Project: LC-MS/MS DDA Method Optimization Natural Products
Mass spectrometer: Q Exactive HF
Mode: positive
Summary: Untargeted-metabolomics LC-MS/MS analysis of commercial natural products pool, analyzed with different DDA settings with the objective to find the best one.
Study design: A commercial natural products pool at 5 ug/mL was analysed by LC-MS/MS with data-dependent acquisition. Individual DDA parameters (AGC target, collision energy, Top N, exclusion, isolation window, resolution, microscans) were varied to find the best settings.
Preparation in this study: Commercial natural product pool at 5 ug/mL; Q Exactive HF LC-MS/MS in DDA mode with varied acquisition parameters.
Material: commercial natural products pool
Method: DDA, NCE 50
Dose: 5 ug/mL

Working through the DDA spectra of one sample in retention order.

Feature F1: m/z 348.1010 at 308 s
'68.0501' '38' = C4H6N+, '70.0658' '4' = C4H8N+, '99.0267' '4' = C5H7S+, '106.0655' '17' = C7H8N+, '112.0218' '12' = C5H6NS+, '113.0060' '3', '114.0378' '6' = C5H8NS+, '114.0553' '6' = C5H8NO2+
'116.0532' '9' = C5H10NS+, '140.0168' '3', '146.0270' '10' = C5H8NO2S+, '158.0271' '100' = C6H8NO2S+, '159.0347' '8', '160.0429' '6' = C6H10NO2S+
Assignment: Ion C16H18N3O4S+, likely [M+H]+ of C16H17N3O4S; structure open.

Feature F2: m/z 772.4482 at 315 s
'74.0570' '6', '81.0705' '14' = C6H9+, '83.0497' '100' = C5H7O+, '84.9022' '5', '85.0288' '7' = C4H5O2+, '88.0761' '10' = C4H10NO+, '109.0646' '12' = C7H9O+, '127.0759' '31' = C7H11O2+
'200.0094' '6', '223.1004' '13' = C15H13NO+•, '348.8684' '7', '572.5211' '6'
Assignment: Ion C39H66NO14+, likely [M+H]+ of C39H65NO14; structure open.
Possible structures for C39H65NO14 [M+H]+ (probability): Leucomycin A5, CCCC(=O)OC1C(C)OC(OC2C(C)OC(OC3C(CC=O)CC(C)C(O)C=CC=CCC(C)OC(=O)CC(O)C3OC)C(O)C2N(C)C)CC1(C)O, p=0.27; CCCC(=O)OC1(C)CC(OC2C(C)OC(OC3C(CC=O)CC(C)C(O)C=CC=CCC(C)OC(=O)CC(O)C3OC)C(O)C2N(C)C)OC(C)C1O, p=0.12; CCC(=O)OC1CC(=O)OC(C)CC=CC=CC(O)C(C)CC(CC=O)C(OC2OC(C)C(OC3CC(C)(OC)C(O)C(C)O3)C(N(C)C)C2O)C1OC, p=0.04; not listed, p=0.57

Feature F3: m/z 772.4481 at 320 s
'55.0548' '4' = C4H7+, '58.0658' '3', '71.0498' '7' = C4H7O+, '79.0548' '3', '81.0705' '19' = C6H9+, '83.0497' '100' = C5H7O+, '85.0290' '7' = C4H5O2+, '85.0652' '5' = C5H9O+
'88.0764' '6' = C4H10NO+, '98.0965' '3', '109.0652' '9' = C7H9O+, '116.0707' '2', '127.0755' '32' = C7H11O2+, '219.0391' '4'
Assignment: The ion is C39H66NO14+.

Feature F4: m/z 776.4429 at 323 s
'57.0340' '9' = C3H5O+, '58.0658' '4', '79.0546' '6' = C6H7+, '81.0337' '3', '81.0703' '8' = C6H9+, '83.0497' '43' = C5H7O+, '85.0647' '4', '87.0443' '4'
'88.0762' '22' = C4H10NO+, '98.0968' '7' = C6H12N+, '109.0651' '100' = C7H9O+, '116.0706' '4' = C5H10NO2+, '151.9672' '4', '174.1120' '4' = C8H16NO3+
Assignment: Ion C38H66NO15+, likely [M+H]+ of C38H65NO15; structure open.

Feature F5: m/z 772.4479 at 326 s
'55.0549' '6' = C4H7+, '58.0659' '2', '71.0498' '7' = C4H7O+, '79.0549' '4', '81.0704' '17' = C6H9+, '83.0497' '100' = C5H7O+, '85.0290' '6' = C4H5O2+, '85.0652' '5' = C5H9O+
'88.0762' '6' = C4H10NO+, '98.0969' '2', '109.0651' '9' = C7H9O+, '114.0915' '2', '127.0755' '30' = C7H11O2+, '174.1130' '2'
Assignment: The ion is C39H66NO14+.

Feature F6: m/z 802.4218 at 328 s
'73.0527' '6', '79.0550' '8' = C6H7+, '81.0707' '8' = C6H9+, '83.0498' '35' = C5H7O+, '88.0761' '20' = C4H10NO+, '98.0969' '8' = C6H12N+, '109.0650' '100' = C7H9O+, '116.0706' '8' = C5H10NO2+
'168.2132' '5', '223.0933' '11', '288.9061' '6', '393.9037' '6', '396.8621' '6', '755.4349' '8'
Assignment: Ion C39H64NO16+, likely [M+H]+ of C39H63NO16; structure open.
Possible structures for C39H63NO16 [M+H]+ (probability): Maridomycin VI, COC1C(OC(C)=O)CC(=O)OC(C)CC2OC2C=CC(O)C(C)CC(CC=O)C1OC1OC(C)C(OC2CC(C)(O)C(OC(C)=O)C(C)O2)C(N(C)C)C1O, p=0.14; COC1C(OC(C)=O)CC(=O)OC(C)CC(O)CC=CC(=O)C(C)CC(CC=O)C1OC1OC(C)C(OC2CC(C)(O)C(OC(C)=O)C(C)O2)C(N(C)C)C1O, p=0.04; COC1C(O)CC(=O)OC(C)CC=CC=CC(O)C(C)CC(CC=O)C1OC1OC(C)C(OC2CC(C)(O)C(OC(=O)CCC(=O)O)C(C)O2)C(N(C)C)C1O (in silico), p=0.03; not listed, p=0.79

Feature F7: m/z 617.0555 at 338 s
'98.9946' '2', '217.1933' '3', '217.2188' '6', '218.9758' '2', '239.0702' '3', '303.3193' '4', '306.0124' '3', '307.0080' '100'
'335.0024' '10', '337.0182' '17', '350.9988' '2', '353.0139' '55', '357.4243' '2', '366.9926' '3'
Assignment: Unknown.

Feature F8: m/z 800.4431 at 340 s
'57.0342' '9' = C3H5O+, '58.0660' '3', '79.0549' '6' = C6H7+, '81.0342' '3', '81.0704' '9' = C6H9+, '83.0497' '30' = C5H7O+, '87.0447' '4', '88.0762' '15' = C4H10NO+
'98.0967' '5' = C6H12N+, '109.0651' '100' = C7H9O+, '114.0917' '3', '116.0713' '4', '174.1120' '4' = C8H16NO3+, '303.3284' '5'
Assignment: The ion is C40H66NO15+.

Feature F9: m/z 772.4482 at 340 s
'58.0658' '3', '71.0499' '16' = C4H7O+, '79.0546' '7' = C6H7+, '81.0702' '10' = C6H9+, '83.0497' '33' = C5H7O+, '87.0444' '3', '88.0759' '13' = C4H10NO+, '98.0972' '4' = C6H12N+
'100.0761' '4', '109.0651' '100' = C7H9O+, '116.0706' '6' = C5H10NO2+, '174.1124' '3', '224.2642' '4', '369.8950' '3'
Assignment: The ion is C39H66NO14+. Class: Organooxygen compounds.

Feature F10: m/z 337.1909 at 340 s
'59.0499' '6' = C3H7O+, '66.9378' '3', '93.0704' '43' = C7H9+, '133.0653' '6' = C9H9O+, '144.0807' '100' = C10H10N+, '170.0969' '9' = C12H12N+, '303.3267' '10'
Assignment: The ion is C21H25N2O2+.

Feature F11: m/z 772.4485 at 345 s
'55.0550' '2', '58.0658' '4' = C3H8N+, '71.0498' '15' = C4H7O+, '79.0548' '6' = C6H7+, '81.0341' '3', '81.0704' '10' = C6H9+, '83.0497' '33' = C5H7O+, '87.0445' '4' = C4H7O2+
'88.0762' '15' = C4H10NO+, '98.0968' '4' = C6H12N+, '109.0651' '100' = C7H9O+, '114.0916' '3', '116.0708' '4' = C5H10NO2+, '174.1128' '4' = C8H16NO3+
Assignment: The ion is C39H66NO14+.

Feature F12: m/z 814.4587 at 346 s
'71.0498' '7' = C4H7O+, '81.0703' '16' = C6H9+, '83.0497' '100' = C5H7O+, '85.0292' '4' = C4H5O2+, '85.0656' '5' = C5H9O+, '88.0760' '11' = C4H10NO+, '108.9787' '5', '109.0647' '7' = C7H9O+
'127.0757' '22' = C7H11O2+, '218.8934' '15', '522.6531' '4'
Assignment: Formula C41H67NO15, ion [M+H]+. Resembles midecamycin (CCC(=O)OC1CC(=O)OC(C)CC=CC=CC(O)C(C)CC(CC=O)C(OC2OC(C)C(OC3CC(C)(O)C(OC(=O)CC)C(C)O3)C(N(C)C)C2O)C1OC) but not peak for peak; possibly an isomer.

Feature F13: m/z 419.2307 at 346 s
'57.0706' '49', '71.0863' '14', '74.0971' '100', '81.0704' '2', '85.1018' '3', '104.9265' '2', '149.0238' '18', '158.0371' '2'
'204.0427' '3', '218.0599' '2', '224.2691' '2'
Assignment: No annotation.

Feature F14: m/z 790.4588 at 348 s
'58.0659' '6' = C3H8N+, '71.0498' '13' = C4H7O+, '73.0530' '3', '79.0549' '5' = C6H7+, '81.0342' '3', '81.0704' '8' = C6H9+, '83.0497' '30' = C5H7O+, '87.0447' '4' = C4H7O2+
'88.0762' '19' = C4H10NO+, '98.0970' '5' = C6H12N+, '109.0652' '100' = C7H9O+, '114.0919' '4', '116.0708' '7' = C5H10NO2+, '174.1125' '6' = C8H16NO3+
Assignment: The ion is C39H68NO15+.

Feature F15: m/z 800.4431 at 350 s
'71.0496' '11' = C4H7O+, '74.0605' '9' = C3H8NO+, '79.0549' '6' = C6H7+, '81.0704' '9' = C6H9+, '83.0496' '32' = C5H7O+, '87.0446' '6' = C4H7O2+, '88.0762' '8' = C4H10NO+, '98.0601' '4' = C5H8NO+
'98.0968' '4', '102.0550' '4' = C4H8NO2+, '109.0652' '100' = C7H9O+, '160.0969' '4', '303.3192' '4', '433.0345' '3'
Assignment: The ion is C40H66NO15+.

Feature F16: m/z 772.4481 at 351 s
'55.0550' '2', '58.0658' '4' = C3H8N+, '71.0498' '15' = C4H7O+, '79.0548' '6' = C6H7+, '81.0341' '3', '81.0705' '10' = C6H9+, '83.0497' '34' = C5H7O+, '87.0446' '4' = C4H7O2+
'88.0762' '15' = C4H10NO+, '98.0968' '5' = C6H12N+, '109.0651' '100' = C7H9O+, '114.0916' '3', '116.0709' '5' = C5H10NO2+, '174.1126' '5' = C8H16NO3+
Assignment: The ion is C39H66NO14+. Class: Organooxygen compounds.

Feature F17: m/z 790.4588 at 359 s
'58.0659' '4' = C3H8N+, '71.0498' '17' = C4H7O+, '79.0548' '7' = C6H7+, '81.0339' '3', '81.0705' '9' = C6H9+, '83.0497' '38' = C5H7O+, '87.0446' '4' = C4H7O2+, '88.0763' '20' = C4H10NO+
'98.0969' '5' = C6H12N+, '109.0652' '100' = C7H9O+, '114.0920' '3', '116.0711' '6' = C5H10NO2+, '156.1020' '3', '174.1131' '4'
Assignment: The ion is C39H68NO15+. Class: Fatty Acyls.

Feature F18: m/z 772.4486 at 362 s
'55.0549' '2', '58.0658' '4' = C3H8N+, '71.0498' '15' = C4H7O+, '79.0548' '6' = C6H7+, '81.0341' '3', '81.0705' '10' = C6H9+, '83.0497' '33' = C5H7O+, '87.0446' '3'
'88.0762' '15' = C4H10NO+, '98.0969' '4' = C6H12N+, '109.0651' '100' = C7H9O+, '114.0917' '2', '116.0709' '4', '174.1125' '4' = C8H16NO3+
Assignment: The ion is C39H66NO14+. Class: Organooxygen compounds.

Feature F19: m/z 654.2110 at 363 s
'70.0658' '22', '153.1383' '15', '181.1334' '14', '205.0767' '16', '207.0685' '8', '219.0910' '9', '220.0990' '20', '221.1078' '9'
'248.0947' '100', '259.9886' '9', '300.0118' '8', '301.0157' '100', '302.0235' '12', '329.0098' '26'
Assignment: Unassigned.

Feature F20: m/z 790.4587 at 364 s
'58.0658' '3', '71.0498' '13' = C4H7O+, '79.0550' '5' = C6H7+, '81.0705' '9' = C6H9+, '83.0497' '31' = C5H7O+, '87.0447' '5' = C4H7O2+, '88.0764' '21' = C4H10NO+, '98.0971' '3'
'109.0651' '100' = C7H9O+, '116.0710' '6' = C5H10NO2+, '156.1021' '4' = C8H14NO2+, '174.1124' '4' = C8H16NO3+, '303.3268' '8', '536.9417' '2'
Assignment: The ion is C39H68NO15+.

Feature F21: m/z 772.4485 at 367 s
'58.0659' '4' = C3H8N+, '71.0497' '15' = C4H7O+, '79.0546' '5' = C6H7+, '81.0704' '9' = C6H9+, '83.0497' '32' = C5H7O+, '84.0810' '3', '88.0764' '13' = C4H10NO+, '95.0496' '4'
'100.0760' '3', '109.0652' '100' = C7H9O+, '116.0707' '6' = C5H10NO2+, '174.1141' '4', '187.8872' '3', '423.7893' '3'
Assignment: The ion is C39H66NO14+.

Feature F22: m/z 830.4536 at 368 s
'58.0660' '5' = C3H8N+, '79.0549' '9' = C6H7+, '81.0344' '6' = C5H5O+, '81.0705' '10' = C6H9+, '83.0497' '37' = C5H7O+, '85.0290' '9' = C4H5O2+, '87.0083' '22' = C3H3O3+, '88.0764' '15' = C4H10NO+
'105.0189' '9' = C3H5O4+, '109.0651' '100' = C7H9O+, '127.0391' '7' = C6H7O3+, '145.0495' '9' = C6H9O4+, '174.1131' '7' = C8H16NO3+, '303.3344' '11'
Assignment: Ion C41H68NO16+, likely [M+H]+ of C41H67NO16; structure open.

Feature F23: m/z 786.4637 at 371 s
'57.0705' '20' = C4H9+, '58.0658' '4' = C3H8N+, '79.0546' '5' = C6H7+, '81.0703' '10' = C6H9+, '83.0497' '35' = C5H7O+, '85.0653' '18' = C5H9O+, '87.0442' '4' = C4H7O2+, '88.0762' '16' = C4H10NO+
'98.0969' '5' = C6H12N+, '109.0652' '100' = C7H9O+, '116.0707' '5' = C5H10NO2+, '156.1026' '3', '218.0390' '4', '218.0656' '10' = C8H12NO6+
Assignment: Turimycin H-5, COC1C(O)CC(=O)OC(C)CC=CC=CC(O)C(C)CC(CC=O)C1OC1OC(C)C(OC2CC(C)(O)C(OC(=O)CC(C)C)C(C)O2)C(N(C)C)C1O or a close isomer (C40H67NO14, [M+H]+).
Possible structures for C40H67NO14 [M+H]+ (probability): Turimycin H-5, COC1C(O)CC(=O)OC(C)CC=CC=CC(O)C(C)CC(CC=O)C1OC1OC(C)C(OC2CC(C)(O)C(OC(=O)CC(C)C)C(C)O2)C(N(C)C)C1O, p=0.45; CCCC(=O)OC1C(C)OC(OC2C(C)OC(OC3C(CC=O)CC(C)C(O)C=CC=CCC(C)OC(=O)CC(O)C3OC)C(O)C2N(C)C)CC1(C)OC, p=0.05; not listed, p=0.50

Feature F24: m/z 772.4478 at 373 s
'71.0497' '17' = C4H7O+, '79.0549' '6' = C6H7+, '81.0343' '4', '81.0704' '10' = C6H9+, '83.0497' '32' = C5H7O+, '87.0443' '4', '88.0761' '12' = C4H10NO+, '98.0965' '7' = C6H12N+
'109.0651' '100' = C7H9O+, '110.8409' '4', '116.0710' '6' = C5H10NO2+, '174.1133' '5' = C8H16NO3+, '180.1345' '3', '224.2603' '4'
Assignment: The ion is C39H66NO14+. Class: Organooxygen compounds.

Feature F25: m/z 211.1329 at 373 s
'69.0704' '16' = C5H9+, '70.0655' '15', '71.0498' '23' = C4H7O+, '81.0702' '11' = C6H9+, '95.0857' '17' = C7H11+, '107.0859' '20' = C8H11+, '111.0445' '31' = C6H7O2+, '111.0805' '12' = C7H11O+
'123.0807' '100' = C8H11O+ (C4H8O2 lost), '125.0962' '41' = C8H13O+ (C4H6O2 lost), '127.0754' '12' = C7H11O2+ (C5H8O lost), '151.1112' '16' = C10H15O+ (C2H4O2 lost), '153.0913' '62' = C9H13O2+ (C3H6O lost), '165.1277' '10' = C11H17O+ (CH2O2 lost)
Assignment: The ion is best explained as C12H19O3+.

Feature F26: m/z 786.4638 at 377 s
'57.0706' '19' = C4H9+, '58.0658' '4' = C3H8N+, '79.0548' '6' = C6H7+, '81.0341' '3' = C5H5O+, '81.0705' '9' = C6H9+, '83.0497' '32' = C5H7O+, '85.0653' '17' = C5H9O+, '87.0446' '4' = C4H7O2+
'88.0762' '15' = C4H10NO+, '98.0969' '4' = C6H12N+, '109.0651' '100' = C7H9O+, '114.0916' '3' = C6H12NO+, '116.0709' '5' = C5H10NO2+, '174.1127' '5' = C8H16NO3+
Assignment: Level 3: C40H67NO14 | [M+H]+ | Turimycin H-5 or isomer | C1(C)(O)CC(OC2C(C)OC(OC3C(CC=O)CC(C)C(O)C=CC=CCC(C)OC(=O)CC(O)C3OC)C(O)C2N(C)C)OC(C)C1OC(=O)CC(C)C

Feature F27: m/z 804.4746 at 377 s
'57.0706' '20' = C4H9+, '58.0659' '5' = C3H8N+, '79.0551' '4' = C6H7+, '81.0705' '8' = C6H9+, '83.0496' '34' = C5H7O+, '85.0655' '15' = C5H9O+, '87.0447' '4' = C4H7O2+, '88.0762' '19' = C4H10NO+
'98.0964' '4' = C6H12N+, '109.0652' '100' = C7H9O+, '114.0920' '4', '116.0710' '4' = C5H10NO2+, '174.1126' '5' = C8H16NO3+, '303.3280' '6'
Assignment: The ion is C40H70NO15+.

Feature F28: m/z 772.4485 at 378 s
'58.0660' '5' = C3H8N+, '71.0498' '15' = C4H7O+, '79.0548' '6' = C6H7+, '81.0341' '5' = C5H5O+, '81.0704' '11' = C6H9+, '83.0496' '31' = C5H7O+, '87.0444' '4', '88.0761' '18' = C4H10NO+
'98.0969' '4' = C6H12N+, '100.0760' '4', '109.0652' '100' = C7H9O+, '110.0682' '4', '116.0709' '3', '174.1123' '3'
Assignment: The ion is C39H66NO14+.

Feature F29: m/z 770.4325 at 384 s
'58.0657' '3', '71.0498' '16' = C4H7O+, '79.0549' '7' = C6H7+, '81.0338' '3', '81.0705' '8' = C6H9+, '83.0497' '33' = C5H7O+, '87.0441' '3', '88.0763' '14' = C4H10NO+
'98.0968' '4' = C6H12N+, '109.0651' '100' = C7H9O+, '114.0916' '2', '116.0705' '3', '174.1123' '6' = C8H16NO3+, '221.9086' '3'
Assignment: The ion is C39H64NO14+.

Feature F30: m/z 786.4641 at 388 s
'57.0706' '18' = C4H9+, '58.0658' '4' = C3H8N+, '79.0548' '6' = C6H7+, '81.0339' '3' = C5H5O+, '81.0704' '9' = C6H9+, '83.0497' '33' = C5H7O+, '85.0654' '17' = C5H9O+, '87.0446' '3' = C4H7O2+
'88.0762' '13' = C4H10NO+, '98.0969' '5' = C6H12N+, '109.0652' '100' = C7H9O+, '114.0916' '2' = C6H12NO+, '116.0709' '4' = C5H10NO2+, '174.1130' '3' = C8H16NO3+
Assignment: Level 3: C40H67NO14 | [M+H]+ | Turimycin H-5 or isomer | O(C(=O)CC(C)C)C1C(C)OC(OC2C(C)OC(OC3C(CC=O)CC(C)C(O)C=CC=CCC(C)OC(=O)CC(O)C3OC)C(O)C2N(C)C)CC1(C)O

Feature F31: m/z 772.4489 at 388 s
'58.0657' '3', '71.0497' '11' = C4H7O+, '79.0548' '7' = C6H7+, '81.0703' '8' = C6H9+, '83.0497' '29' = C5H7O+, '87.0446' '3', '88.0705' '3', '88.0760' '17' = C4H10NO+
'98.0961' '3', '109.0651' '100' = C7H9O+, '116.0713' '4', '217.8104' '6', '217.8345' '7', '461.3549' '3'
Assignment: Ion C39H66NO14+, likely [M+H]+ of C39H65NO14; structure open.
Possible structures for C39H65NO14 [M+H]+ (probability): Leucomycin A5, CCCC(=O)OC1C(C)OC(OC2C(C)OC(OC3C(CC=O)CC(C)C(O)C=CC=CCC(C)OC(=O)CC(O)C3OC)C(O)C2N(C)C)CC1(C)O, p=0.45; COC1C(O)CC(=O)OC(C)CC=CC=CC(O)C(C)CC(CC=O)C1OC1OC(C)C(OC2CC(C)(O)C(OC(=O)C(C)C)C(C)O2)C(N(C)C)C1O (in silico), p=0.04; not listed, p=0.51

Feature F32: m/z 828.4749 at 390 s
'58.0659' '3', '79.0547' '8' = C6H7+, '81.0340' '3' = C5H5O+, '81.0704' '11' = C6H9+, '83.0497' '30' = C5H7O+, '85.0652' '14' = C5H9O+ (piece *C(=O)CC(C)C), '87.0443' '8' = C4H7O2+, '88.0761' '13' = C4H10NO+
'98.0972' '5' = C6H12N+, '109.0651' '100' = C7H9O+, '116.0709' '4' = C5H10NO2+, '174.1115' '4', '221.8908' '3', '221.9111' '5'
Assignment: [M+H]+ of josamycin (C42H69NO15); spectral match. COC1C(OC(C)=O)CC(=O)OC(C)CC=CC=CC(O)C(C)CC(CC=O)C1OC1OC(C)C(OC2CC(C)(O)C(OC(=O)CC(C)C)C(C)O2)C(N(C)C)C1O Regioisomers cannot be ruled out by MS2.

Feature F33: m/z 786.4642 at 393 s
'57.0707' '11' = C4H9+, '67.0548' '5' = C5H7+, '69.0341' '7' = C4H5O+, '79.0547' '6' = C6H7+, '81.0704' '7' = C6H9+, '83.0497' '31' = C5H7O+, '85.0654' '12' = C5H9O+, '87.0447' '5' = C4H7O2+
'88.0763' '8' = C4H10NO+, '95.0493' '5' = C6H7O+, '98.0607' '5' = C5H8NO+, '109.0650' '100' = C7H9O+, '303.3141' '6', '303.3488' '5'
Assignment: The ion is C40H68NO14+.
